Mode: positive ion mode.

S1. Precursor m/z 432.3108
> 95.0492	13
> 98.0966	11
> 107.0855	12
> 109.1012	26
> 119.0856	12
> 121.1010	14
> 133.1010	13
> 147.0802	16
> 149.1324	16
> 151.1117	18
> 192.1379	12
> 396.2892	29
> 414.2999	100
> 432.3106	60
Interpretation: Ion formula C26H42NO4+; adduct and structure open. (p = 1.00). RT 685 s.
Peaks:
432.3106 precursor
414.2999 C26H40NO3+
396.2892 C26H38NO2+
192.1379 C12H18NO+
151.1117 C10H15O+
149.1324 C11H17+
147.0802 C10H11O+
119.0856 C9H11+
109.1012 C8H13+
107.0855 C8H11+
98.0966 C6H12N+
95.0492 C6H7O+

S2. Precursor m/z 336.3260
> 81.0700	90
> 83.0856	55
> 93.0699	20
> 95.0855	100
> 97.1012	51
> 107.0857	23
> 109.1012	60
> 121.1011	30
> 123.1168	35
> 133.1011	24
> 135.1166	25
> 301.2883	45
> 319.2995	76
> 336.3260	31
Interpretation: Ion C22H42NO+, likely [M+H]+ of C22H41NO; structure open. (p = 0.95). RT 704 s.
Peaks:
336.3260 precursor
319.2995 C22H39O+
301.2883 C22H37+
135.1166 C10H15+
123.1168 C9H15+
109.1012 C8H13+
107.0857 C8H11+
97.1012 C7H13+
95.0855 C7H11+
93.0699 C7H9+
83.0856 C6H11+
81.0700 C6H9+

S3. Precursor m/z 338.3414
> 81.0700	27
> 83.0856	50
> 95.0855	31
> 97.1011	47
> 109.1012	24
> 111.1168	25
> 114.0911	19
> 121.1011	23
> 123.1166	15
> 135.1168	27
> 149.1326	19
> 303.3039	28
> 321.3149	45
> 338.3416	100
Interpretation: Ion formula C22H44NO+; adduct and structure open. Possibly formed in the source. (p = 1.00). RT 687 s.
Peaks:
338.3416 precursor
321.3149 C22H41O+
303.3039 C22H39+
149.1326 C11H17+
135.1168 C10H15+
123.1166 C9H15+
114.0911 C6H12NO+
111.1168 C8H15+
109.1012 C8H13+
97.1011 C7H13+
95.0855 C7H11+
83.0856 C6H11+
81.0700 C6H9+

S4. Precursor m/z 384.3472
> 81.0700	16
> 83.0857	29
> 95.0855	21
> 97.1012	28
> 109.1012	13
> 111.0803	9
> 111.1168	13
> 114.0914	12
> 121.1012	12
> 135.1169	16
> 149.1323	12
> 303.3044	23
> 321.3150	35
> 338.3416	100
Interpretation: Ion C23H46NO3+, likely [M+H]+ of C23H45NO3; structure open. (p = 0.93). RT 688 s.
Structure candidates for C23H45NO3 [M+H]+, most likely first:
23-amino-23-oxotricosanoic acid, NC(=O)CCCCCCCCCCCCCCCCCCCCCC(=O)O 0.15
other 0.85
Peaks:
338.3416 C22H44NO+
321.3150 C22H41O+
303.3044 C22H39+
149.1323 C11H17+
135.1169 C10H15+
114.0914 C6H12NO+
111.1168 C8H15+
111.0803 C7H11O+
109.1012 C8H13+
97.1012 C7H13+
95.0855 C7H11+
83.0857 C6H11+
81.0700 C6H9+

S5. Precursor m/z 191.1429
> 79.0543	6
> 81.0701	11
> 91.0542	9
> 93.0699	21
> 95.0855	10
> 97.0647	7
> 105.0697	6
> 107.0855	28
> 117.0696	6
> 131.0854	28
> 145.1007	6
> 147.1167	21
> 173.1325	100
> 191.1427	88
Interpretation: Ion formula C13H19O+; adduct and structure open. (p = 1.00). RT 680 s.
Peaks:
191.1427 precursor
173.1325 C13H17+
147.1167 C11H15+
131.0854 C10H11+
117.0696 C9H9+
107.0855 C8H11+
105.0697 C8H9+
97.0647 C6H9O+
95.0855 C7H11+
93.0699 C7H9+
91.0542 C7H7+
81.0701 C6H9+
79.0543 C6H7+

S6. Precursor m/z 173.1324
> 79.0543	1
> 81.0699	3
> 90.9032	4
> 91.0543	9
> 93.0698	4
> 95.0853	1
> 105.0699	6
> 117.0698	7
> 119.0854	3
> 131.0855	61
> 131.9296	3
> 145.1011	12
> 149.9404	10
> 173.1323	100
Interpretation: Ion formula C13H17+; adduct and structure open. (p = 0.99) Possibly an in-source product of S5. RT 680 s.
Peaks:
173.1323 precursor
131.0855 C10H11+
119.0854 C9H11+
117.0698 C9H9+
105.0699 C8H9+
93.0698 C7H9+
91.0543 C7H7+
81.0699 C6H9+

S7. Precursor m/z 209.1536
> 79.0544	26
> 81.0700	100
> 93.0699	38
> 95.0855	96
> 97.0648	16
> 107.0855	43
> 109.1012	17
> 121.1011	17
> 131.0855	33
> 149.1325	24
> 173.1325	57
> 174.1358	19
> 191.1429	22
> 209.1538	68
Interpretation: Ion formula C13H21O2+; adduct and structure open. (p = 1.00). RT 679 s.
Peaks:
209.1538 precursor
191.1429 C13H19O+
173.1325 C13H17+
149.1325 C11H17+
131.0855 C10H11+
109.1012 C8H13+
107.0855 C8H11+
97.0648 C6H9O+
95.0855 C7H11+
93.0699 C7H9+
81.0700 C6H9+
79.0544 C6H7+

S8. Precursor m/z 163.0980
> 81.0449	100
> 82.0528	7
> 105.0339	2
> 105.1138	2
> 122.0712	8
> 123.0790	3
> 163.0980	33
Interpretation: Ion formula C8H11N4+; adduct and structure open. (p = 1.00). RT 721 s.
Peaks:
163.0980 precursor
122.0712 C6H8N3+
81.0449 C4H5N2+

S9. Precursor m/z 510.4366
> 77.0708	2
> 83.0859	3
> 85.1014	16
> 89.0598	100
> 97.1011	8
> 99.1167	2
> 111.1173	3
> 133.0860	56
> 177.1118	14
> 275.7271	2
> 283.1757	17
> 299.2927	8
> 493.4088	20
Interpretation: Ion C27H60NO7+, likely [M+NH4]+ of C27H56O7; structure open. (p = 0.98). RT 695 s.
Structure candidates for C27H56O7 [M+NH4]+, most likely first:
CCCCCCCCCCCCCCCOCCOCCOCCOCCOCCOCCO 0.50
other 0.50
Peaks:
493.4088 C27H57O7+
283.1757 C12H27O7+
97.1011 C7H13+
85.1014 C6H13+

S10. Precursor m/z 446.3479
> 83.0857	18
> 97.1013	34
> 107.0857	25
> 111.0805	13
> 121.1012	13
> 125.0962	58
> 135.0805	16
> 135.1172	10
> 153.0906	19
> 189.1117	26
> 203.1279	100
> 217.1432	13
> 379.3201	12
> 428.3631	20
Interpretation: Ion C24H48NO6+, likely [M+NH4]+ of C24H44O6; structure open. (p = 0.97). RT 676 s.
Peaks:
217.1432 C11H21O4+
203.1279 C10H19O4+
189.1117 C9H17O4+
153.0906 C9H13O2+
135.1172 C10H15+
125.0962 C8H13O+
111.0805 C7H11O+
107.0857 C8H11+
97.1013 C7H13+
83.0857 C6H11+

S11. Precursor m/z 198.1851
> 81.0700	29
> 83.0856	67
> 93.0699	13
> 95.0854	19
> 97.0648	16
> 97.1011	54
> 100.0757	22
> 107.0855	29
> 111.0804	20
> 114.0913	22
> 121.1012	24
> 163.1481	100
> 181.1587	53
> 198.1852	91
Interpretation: Ion formula C12H24NO+; adduct and structure open. (p = 1.00). RT 680 s.
Peaks:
198.1852 precursor
181.1587 C12H21O+
163.1481 C12H19+
114.0913 C6H12NO+
111.0804 C7H11O+
107.0855 C8H11+
100.0757 C5H10NO+
97.1011 C7H13+
97.0648 C6H9O+
95.0854 C7H11+
93.0699 C7H9+
83.0856 C6H11+
81.0700 C6H9+

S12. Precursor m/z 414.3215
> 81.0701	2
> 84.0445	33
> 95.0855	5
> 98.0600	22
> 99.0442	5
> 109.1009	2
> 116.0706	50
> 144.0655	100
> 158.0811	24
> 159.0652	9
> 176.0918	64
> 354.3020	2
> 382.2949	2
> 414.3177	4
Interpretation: Ion C23H44NO5+, likely [M+H]+ of C23H43NO5; structure open. (p = 0.99). RT 677 s.
Structure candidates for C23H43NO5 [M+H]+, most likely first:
dimethyl 2-(hexadecanoylamino)pentanedioate, CCCCCCCCCCCCCCCC(=O)NC(CCC(=O)OC)C(=O)OC 0.30
other 0.70
Peaks:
414.3177 precursor
176.0918 C7H14NO4+
159.0652 C7H11O4+
158.0811 C7H12NO3+
144.0655 C6H10NO3+
116.0706 C5H10NO2+
99.0442 C5H7O2+
98.0600 C5H8NO+
95.0855 C7H11+
84.0445 C4H6NO+

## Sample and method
Source given for the study: environmental samples
Acquired on: Q Exactive
Study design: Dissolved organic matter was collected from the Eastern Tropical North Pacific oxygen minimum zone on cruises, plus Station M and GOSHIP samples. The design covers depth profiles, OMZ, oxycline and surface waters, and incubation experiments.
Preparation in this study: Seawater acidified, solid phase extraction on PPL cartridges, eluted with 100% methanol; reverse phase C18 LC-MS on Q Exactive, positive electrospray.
Extract: solid phase extraction (PPL), methanol
Material: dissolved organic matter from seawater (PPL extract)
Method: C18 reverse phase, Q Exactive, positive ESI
Title: Lab ETNP 2017 and 2018
Repository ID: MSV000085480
